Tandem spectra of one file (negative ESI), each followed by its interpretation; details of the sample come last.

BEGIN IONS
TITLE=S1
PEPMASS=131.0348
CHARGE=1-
87.045 100 C4H7O2-
88.048 6
113.024 4
131.035 23 C5H7O4- precursor
END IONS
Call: Ion C5H7O4-, likely [M-H]- of C5H8O4; structure open. Class: Fatty Acyls. (p = 1.00). Eluted at 3.1 min. Energy setting: 35.
Chance of each structure for C5H8O4 [M-H]-: 33% Methylsuccinic acid, CC(CC(=O)O)C(=O)O; 16% Glutaric acid, O=C(O)CCCC(=O)O; 51% none of these

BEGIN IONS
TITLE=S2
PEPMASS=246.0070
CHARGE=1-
166.051 100 C8H8NO3-
167.054 10
246.007 15 C8H8NO6S- precursor
END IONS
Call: Ion C8H8NO6S-, likely [M-H]- of C8H9NO6S; structure open. Class: Organic sulfuric acids and derivatives. (p = 1.00). Eluted at 3.0 min. Energy setting: 35.

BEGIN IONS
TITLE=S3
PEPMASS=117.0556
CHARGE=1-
59.014 67 C2H3O2-
71.050 29 C4H7O-
73.029 100 C3H5O2-
74.025 4
74.033 4
117.056 90 C5H9O3- precursor
END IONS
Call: Composition C5H9O3-; not identified further. (p = 1.00). Eluted at 3.0 min. Energy setting: 35.

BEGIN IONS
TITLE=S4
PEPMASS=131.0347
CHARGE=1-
87.045 100 C4H7O2-
88.048 5
113.024 3
131.035 22 C5H7O4- precursor
END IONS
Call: Ion C5H7O4-, likely [M-H]- of C5H8O4; structure open. (p = 1.00). Eluted at 3.0 min. Energy setting: 35.
Chance of each structure for C5H8O4 [M-H]-: 33% Methylsuccinic acid, CC(CC(=O)O)C(=O)O; 16% Glutaric acid, O=C(O)CCCC(=O)O; 51% none of these

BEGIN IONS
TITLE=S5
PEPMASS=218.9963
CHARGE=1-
79.957 66
80.965 24 HO3S-
124.016 33 C6H4O3-•
125.020 2
139.040 71 C7H7O3-
140.043 6
203.973 55 C6H4O6S-•
204.976 4
218.996 100 C7H7O6S- precursor
END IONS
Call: Ion C7H7O6S-, likely [M-H]- of C7H8O6S; structure open. Class: Organic sulfuric acids and derivatives. (p = 1.00). Eluted at 3.0 min. Energy setting: 35.
Chance of each structure for C7H8O6S [M-H]-: 13% COc1cc(OS(=O)(=O)O)ccc1O (in silico); 9% (4-hydroxy-2-methoxyphenyl) hydrogen sulfate, COc1cc(O)ccc1OS(=O)(=O)O; 6% 2-methylpyrogallol sulfate, COc1c(O)cccc1OS(=O)(=O)O; 72% none of these

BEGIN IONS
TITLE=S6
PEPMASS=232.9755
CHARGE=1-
109.029 5 C6H5O2-
153.019 100 C7H5O4-
154.022 8
232.976 24 C7H5O7S- precursor
END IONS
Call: Ion C7H5O7S-, likely [M-H]- of C7H6O7S; structure open. Class: Organic sulfuric acids and derivatives. (p = 0.99). Eluted at 3.0 min. Energy setting: 35.
Chance of each structure for C7H6O7S [M-H]-: 37% 3,5-Dihydroxybenzoic acid sulfate, O=C(O)c1cc(O)cc(OS(=O)(=O)O)c1; 5% 4-Hydroxy-3-(sulfooxy)benzoic acid, O=C(O)c1ccc(O)c(OS(=O)(=O)O)c1; 4% O=C(O)c1ccc(OS(=O)(=O)O)c(O)c1; 54% none of these

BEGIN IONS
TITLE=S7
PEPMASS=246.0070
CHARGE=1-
166.051 100 C8H8NO3-
167.054 8
246.007 14 C8H8NO6S- precursor
END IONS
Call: Ion C8H8NO6S-, likely [M-H]- of C8H9NO6S; structure open. Class: Organic sulfuric acids and derivatives. (p = 1.00). Eluted at 3.1 min. Energy setting: 35.

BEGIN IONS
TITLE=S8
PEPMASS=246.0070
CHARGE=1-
166.051 100 C8H8NO3-
167.054 7
246.007 11 C8H8NO6S- precursor
END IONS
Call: Ion C8H8NO6S-, likely [M-H]- of C8H9NO6S; structure open. Class: Organic sulfuric acids and derivatives. (p = 1.00). Eluted at 3.1 min. Energy setting: 35.

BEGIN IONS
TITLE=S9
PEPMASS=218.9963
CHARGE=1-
79.957 100
80.957 8
80.965 35 HO3S-
81.953 48
81.961 6
82.961 16
84.045 8
124.016 41 C6H4O3-•
125.020 34
126.021 5
139.040 71 C7H7O3-
140.043 91
141.019 45 C6H5O4-
141.044 9
203.973 8
204.976 54
205.968 42
205.977 6
END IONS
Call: Ion C7H7O6S-, likely [M-H]- of C7H8O6S; structure open. Class: Organic sulfuric acids and derivatives. (p = 0.99). Eluted at 3.0 min. Energy setting: 35.
Chance of each structure for C7H8O6S [M-H]-: 13% (4-hydroxy-2-methoxyphenyl) hydrogen sulfate, COc1cc(O)ccc1OS(=O)(=O)O; 8% COc1cc(OS(=O)(=O)O)ccc1O (in silico); 5% 2-methylpyrogallol sulfate, COc1c(O)cccc1OS(=O)(=O)O; 4% Methylpyrogallol sulfate 2, COc1cccc(OS(=O)(=O)O)c1O; 70% none of these

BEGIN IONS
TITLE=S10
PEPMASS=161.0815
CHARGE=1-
59.014 100 C2H3O2-
71.050 11 C4H7O-
161.082 14 C7H13O4- precursor
END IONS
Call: Ion C7H13O4-, likely [M-H]- of C7H14O4; structure open. (p = 0.94). Eluted at 3.0 min. Energy setting: 35.
Chance of each structure for C7H14O4 [M-H]-: 48% 3,5-dihydroxy-3-methylhexanoic acid, CC(O)CC(C)(O)CC(=O)O; 6% 3,5-dihydroxy-4-methylhexanoic acid, CC(O)C(C)C(O)CC(=O)O; 3% 3,6-dihydroxyheptanoic acid, CC(O)CCC(O)CC(=O)O (in silico); 43% none of these

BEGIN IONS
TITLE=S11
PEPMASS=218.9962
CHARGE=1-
79.957 64
80.965 29 HO3S-
91.022 3
124.016 37 C6H4O3-•
125.020 3
139.040 82 C7H7O3-
140.043 4
144.046 3
203.973 52 C6H4O6S-•
204.976 3
218.996 100 C7H7O6S- precursor
END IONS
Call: Ion C7H7O6S-, likely [M-H]- of C7H8O6S; structure open. Class: Organic sulfuric acids and derivatives. (p = 1.00). Eluted at 3.1 min. Energy setting: 35.
Chance of each structure for C7H8O6S [M-H]-: 13% COc1cc(OS(=O)(=O)O)ccc1O (in silico); 9% (4-hydroxy-2-methoxyphenyl) hydrogen sulfate, COc1cc(O)ccc1OS(=O)(=O)O; 6% 2-methylpyrogallol sulfate, COc1c(O)cccc1OS(=O)(=O)O; 72% none of these

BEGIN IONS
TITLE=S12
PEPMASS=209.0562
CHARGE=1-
73.029 4 C3H5O2-
80.965 9
101.006 6
108.045 100 C6H6NO-
109.049 6
123.056 8 C6H7N2O-
129.001 45
129.019 37 C5H5O4-
138.056 9 C7H8NO2-
165.067 25 C8H9N2O2-
180.963 3
209.056 17 C9H9N2O4- precursor
END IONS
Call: Ion C9H9N2O4-, likely [M-H]- of C9H10N2O4; structure open. Class: Carboxylic acids and derivatives. (p = 0.94). Eluted at 3.0 min. Energy setting: 35.

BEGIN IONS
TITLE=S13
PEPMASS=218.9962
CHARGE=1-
79.957 70
80.965 23 HO3S-
124.016 34 C6H4O3-•
139.040 82 C7H7O3-
140.043 4
203.973 54 C6H4O6S-•
204.976 3
218.996 100 C7H7O6S- precursor
END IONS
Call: Ion C7H7O6S-, likely [M-H]- of C7H8O6S; structure open. Class: Organic sulfuric acids and derivatives. (p = 1.00). Eluted at 3.0 min. Energy setting: 35.
Chance of each structure for C7H8O6S [M-H]-: 13% COc1cc(OS(=O)(=O)O)ccc1O (in silico); 9% (4-hydroxy-2-methoxyphenyl) hydrogen sulfate, COc1cc(O)ccc1OS(=O)(=O)O; 6% 2-methylpyrogallol sulfate, COc1c(O)cccc1OS(=O)(=O)O; 72% none of these

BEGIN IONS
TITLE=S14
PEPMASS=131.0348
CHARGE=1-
87.045 100 C4H7O2-
88.048 6
113.024 3
131.035 19 C5H7O4- precursor
END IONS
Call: Ion C5H7O4-, likely [M-H]- of C5H8O4; structure open. Class: Fatty Acyls. (p = 1.00). Eluted at 3.0 min. Energy setting: 35.
Chance of each structure for C5H8O4 [M-H]-: 33% Methylsuccinic acid, CC(CC(=O)O)C(=O)O; 16% Glutaric acid, O=C(O)CCCC(=O)O; 51% none of these

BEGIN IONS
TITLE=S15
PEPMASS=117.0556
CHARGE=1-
59.014 52 C2H3O2-
71.050 24 C4H7O-
73.029 100 C3H5O2-
74.025 5
74.033 3
117.056 80 C5H9O3- precursor
END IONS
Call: Composition C5H9O3-; not identified further. (p = 1.00). Eluted at 3.0 min. Energy setting: 35.

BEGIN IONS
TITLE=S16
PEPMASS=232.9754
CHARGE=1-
109.029 5 C6H5O2-
153.019 100 C7H5O4-
154.022 9
232.976 22 C7H5O7S- precursor
END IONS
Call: Ion C7H5O7S-, likely [M-H]- of C7H6O7S; structure open. Class: Organic sulfuric acids and derivatives. (p = 0.99). Eluted at 3.0 min. Energy setting: 35.
Chance of each structure for C7H6O7S [M-H]-: 37% 3,5-Dihydroxybenzoic acid sulfate, O=C(O)c1cc(O)cc(OS(=O)(=O)O)c1; 5% 4-Hydroxy-3-(sulfooxy)benzoic acid, O=C(O)c1ccc(O)c(OS(=O)(=O)O)c1; 4% O=C(O)c1ccc(OS(=O)(=O)O)c(O)c1; 54% none of these

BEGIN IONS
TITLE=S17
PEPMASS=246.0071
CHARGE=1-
166.050 100 C8H8NO3-
167.054 9
246.007 15 C8H8NO6S- precursor
END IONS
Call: Ion C8H8NO6S-, likely [M-H]- of C8H9NO6S; structure open. Class: Organic sulfuric acids and derivatives. (p = 1.00). Eluted at 3.0 min. Energy setting: 35.

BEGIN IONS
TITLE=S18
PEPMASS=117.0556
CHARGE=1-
59.014 83 C2H3O2-
71.050 37 C4H7O-
73.029 89 C3H5O2-
74.025 5
117.056 100 C5H9O3- precursor
END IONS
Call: Composition C5H9O3-; not identified further. Class: Fatty Acyls. (p = 1.00). Eluted at 3.1 min. Energy setting: 35.

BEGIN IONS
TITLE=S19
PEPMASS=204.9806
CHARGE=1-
79.957 10
123.009 8
125.024 100 C6H5O3-
126.027 6
204.981 47 C6H5O6S- precursor
END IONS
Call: Ion C6H5O6S-, likely [M-H]- of C6H6O6S; structure open. Class: Organic sulfuric acids and derivatives. (p = 1.00). Eluted at 3.1 min. Energy setting: 35.
Chance of each structure for C6H6O6S [M-H]-: 6% Pyrogallol-2-O-sulfate, O=S(=O)(O)Oc1c(O)cccc1O; 6% 4-hydroxycatechol sulfate, O=S(=O)(O)Oc1cc(O)ccc1O; 4% Pyrogallol-1-O-sulphate, O=S(=O)(O)Oc1cccc(O)c1O; 4% (3,4-dihydroxyphenyl) hydrogen sulfate, O=S(=O)(O)Oc1ccc(O)c(O)c1 (in silico); 80% none of these

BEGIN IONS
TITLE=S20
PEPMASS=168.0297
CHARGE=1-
41.999 3
67.019 94 C4H3O- from *c1ccco1
68.014 4 C3H2NO-
68.022 3
95.014 5 C5H3O2- from *C(=O)c1ccco1
100.004 4 C3H2NO3-
124.040 60 C6H6NO2-
125.043 4
168.030 100 C7H6NO4- precursor
END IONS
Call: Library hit: N-(2-furoyl)glycine; C7H7NO4; [M-H]-; O=C(O)CNC(=O)c1ccco1. Belongs to Carboxylic acids and derivatives. Eluted at 3.1 min. Energy setting: 35.

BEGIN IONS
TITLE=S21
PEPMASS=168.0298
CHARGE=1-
67.019 90 C4H3O- from *c1ccco1
68.014 6 C3H2NO-
68.022 5
95.014 4 C5H3O2- from *C(=O)c1ccco1
96.045 4 C5H6NO-
100.004 4 C3H2NO3-
124.040 59 C6H6NO2-
168.030 100 C7H6NO4- precursor
END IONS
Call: [M-H]- of N-(2-furoyl)glycine (C7H7NO4); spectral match. O=C(O)CNC(=O)c1ccco1. Eluted at 3.0 min. Energy setting: 35.

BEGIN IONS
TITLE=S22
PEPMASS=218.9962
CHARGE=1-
74.025 3
79.957 67
80.965 25 HO3S-
124.016 36 C6H4O3-•
139.040 78 C7H7O3-
140.043 5
203.973 55 C6H4O6S-•
204.976 3
218.996 100 C7H7O6S- precursor
END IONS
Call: Ion C7H7O6S-, likely [M-H]- of C7H8O6S; structure open. (p = 1.00). Eluted at 3.0 min. Energy setting: 35.
Chance of each structure for C7H8O6S [M-H]-: 13% COc1cc(OS(=O)(=O)O)ccc1O (in silico); 9% (4-hydroxy-2-methoxyphenyl) hydrogen sulfate, COc1cc(O)ccc1OS(=O)(=O)O; 6% 2-methylpyrogallol sulfate, COc1c(O)cccc1OS(=O)(=O)O; 72% none of these

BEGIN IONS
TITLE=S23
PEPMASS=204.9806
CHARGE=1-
79.957 10
123.008 9
125.024 100 C6H5O3-
126.027 7
204.981 48 C6H5O6S- precursor
END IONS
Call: Ion C6H5O6S-, likely [M-H]- of C6H6O6S; structure open. (p = 1.00). Eluted at 3.1 min. Energy setting: 35.
Chance of each structure for C6H6O6S [M-H]-: 6% Pyrogallol-2-O-sulfate, O=S(=O)(O)Oc1c(O)cccc1O; 6% 4-hydroxycatechol sulfate, O=S(=O)(O)Oc1cc(O)ccc1O; 4% Pyrogallol-1-O-sulphate, O=S(=O)(O)Oc1cccc(O)c1O; 4% (3,4-dihydroxyphenyl) hydrogen sulfate, O=S(=O)(O)Oc1ccc(O)c(O)c1 (in silico); 80% none of these

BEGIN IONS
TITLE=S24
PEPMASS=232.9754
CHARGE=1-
109.029 5 C6H5O2-
153.019 100 C7H5O4-
154.022 8
232.976 23 C7H5O7S- precursor
END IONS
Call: Ion C7H5O7S-, likely [M-H]- of C7H6O7S; structure open. Class: Organic sulfuric acids and derivatives. (p = 0.99). Eluted at 3.1 min. Energy setting: 35.
Chance of each structure for C7H6O7S [M-H]-: 37% 3,5-Dihydroxybenzoic acid sulfate, O=C(O)c1cc(O)cc(OS(=O)(=O)O)c1; 5% 4-Hydroxy-3-(sulfooxy)benzoic acid, O=C(O)c1ccc(O)c(OS(=O)(=O)O)c1; 4% O=C(O)c1ccc(OS(=O)(=O)O)c(O)c1; 54% none of these

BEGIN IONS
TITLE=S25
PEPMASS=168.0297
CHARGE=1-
67.019 100 C4H3O- from *c1ccco1
68.014 4 C3H2NO-
68.022 4
100.004 6 C3H2NO3-
124.040 54 C6H6NO2-
168.030 86 C7H6NO4- precursor
END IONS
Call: N-(2-furoyl)glycine, C7H7NO4, [M-H]-, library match (level 2). SMILES o1cccc1C(=O)NCC(=O)O. Eluted at 3.0 min. Energy setting: 35.

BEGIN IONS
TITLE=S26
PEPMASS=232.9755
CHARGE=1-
109.029 4 C6H5O2-
153.019 100 C7H5O4-
154.022 8
232.976 23 C7H5O7S- precursor
END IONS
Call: Ion C7H5O7S-, likely [M-H]- of C7H6O7S; structure open. Class: Organic sulfuric acids and derivatives. (p = 0.99). Eluted at 3.0 min. Energy setting: 35.
Chance of each structure for C7H6O7S [M-H]-: 37% 3,5-Dihydroxybenzoic acid sulfate, O=C(O)c1cc(O)cc(OS(=O)(=O)O)c1; 5% 4-Hydroxy-3-(sulfooxy)benzoic acid, O=C(O)c1ccc(O)c(OS(=O)(=O)O)c1; 4% O=C(O)c1ccc(OS(=O)(=O)O)c(O)c1; 54% none of these

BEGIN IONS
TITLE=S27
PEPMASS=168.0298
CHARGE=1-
67.019 100 C4H3O- from *c1ccco1
68.014 6 C3H2NO-
68.022 3
95.014 6 C5H3O2- from *C(=O)c1ccco1
100.004 5 C3H2NO3-
124.040 58 C6H6NO2-
125.043 5
168.030 93 C7H6NO4- precursor
END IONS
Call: [M-H]-, C7H7NO4, O=C(O)CNC(=O)c1ccco1, N-(2-furoyl)glycine [level 2] No standard was run, so an isomer is possible. (Organic acids and derivatives > Carboxylic acids and derivatives). Eluted at 3.0 min. Energy setting: 35.

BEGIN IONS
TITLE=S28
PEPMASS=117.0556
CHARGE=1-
59.014 81 C2H3O2-
71.050 34 C4H7O-
73.029 99 C3H5O2-
74.025 5
74.033 4
117.056 100 C5H9O3- precursor
END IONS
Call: Composition C5H9O3-; not identified further. (p = 1.00). Eluted at 3.0 min. Energy setting: 35.

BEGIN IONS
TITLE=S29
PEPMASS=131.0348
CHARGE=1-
87.045 100 C4H7O2-
88.048 5
131.035 21 C5H7O4- precursor
END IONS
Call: Ion C5H7O4-, likely [M-H]- of C5H8O4; structure open. Class: Fatty Acyls. (p = 1.00). Eluted at 3.0 min. Energy setting: 35.
Chance of each structure for C5H8O4 [M-H]-: 33% Methylsuccinic acid, CC(CC(=O)O)C(=O)O; 16% Glutaric acid, O=C(O)CCCC(=O)O; 51% none of these

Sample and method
Instrument: Thermo Orbitrap Exploris 480
Study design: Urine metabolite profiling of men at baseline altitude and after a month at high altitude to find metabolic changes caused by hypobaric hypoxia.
Run type: pooled QC
This injection: material: Urine; chromatography: Reversed phase; ACQUITY UPLC HSS C18 (100 x 2.1mm,1.8um)
Data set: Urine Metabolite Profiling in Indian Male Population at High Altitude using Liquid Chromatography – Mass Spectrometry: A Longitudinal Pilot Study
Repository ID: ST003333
